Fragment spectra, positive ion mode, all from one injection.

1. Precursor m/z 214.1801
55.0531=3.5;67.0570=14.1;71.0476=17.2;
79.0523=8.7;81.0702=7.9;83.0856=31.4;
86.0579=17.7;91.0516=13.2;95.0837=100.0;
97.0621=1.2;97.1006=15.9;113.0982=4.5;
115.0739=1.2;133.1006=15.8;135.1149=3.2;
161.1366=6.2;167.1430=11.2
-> Assigned ions: 97.1006 C7H13+, 95.0837 C7H11+, 83.0856 C6H11+, 71.0476 C4H7O+. The ion is C12H24NO2+. RT = 19.3 min

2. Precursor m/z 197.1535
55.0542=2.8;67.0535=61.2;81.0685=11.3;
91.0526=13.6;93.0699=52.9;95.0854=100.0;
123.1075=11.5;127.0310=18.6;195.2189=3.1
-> Assigned ions: 95.0854 C7H11+, 67.0535 C5H7+. The ion is C12H21O2+. RT = 19.7 min.
Candidates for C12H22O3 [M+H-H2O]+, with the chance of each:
- [3-(2-hydroxypropan-2-yl)cyclobutyl] 2-methylbutanoate, CCC(C)C(=O)OC1CC(C(C)(C)O)C1, p=0.12
- (3-hydroxy-3-methylcyclohexyl) 2-methylbutanoate, CCC(C)C(=O)OC1CCCC(C)(O)C1, p=0.04
- (4-hydroxy-4-methylcyclohexyl) 2-methylbutanoate, CCC(C)C(=O)OC1CCC(C)(O)CC1, p=0.03
- something else, p=0.81

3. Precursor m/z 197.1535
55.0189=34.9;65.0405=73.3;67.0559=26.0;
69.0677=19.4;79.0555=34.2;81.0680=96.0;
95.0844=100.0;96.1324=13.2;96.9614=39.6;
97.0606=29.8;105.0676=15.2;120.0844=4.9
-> Main product ions: 95.0844 C7H11+, 81.0680 C6H9+, 79.0555 C6H7+, 67.0559 C5H7+, 55.0189 C3H3O+. The ion is C12H21O2+. RT = 19.8 min

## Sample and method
Source: Streptomyces sp.
MS platform: 6530A Q-TOF LC/MS
Study design: Extracts of environmental Streptomyces and Nocardia actinobacterial isolates from Mexico were profiled by LC-MS/MS for natural products discovery. The design is a survey of isolates without treatment groups.
Latitude and longitude as deposited: 18.06 N, 89.48 W
Title: Mexican Actinobacterial Isolates
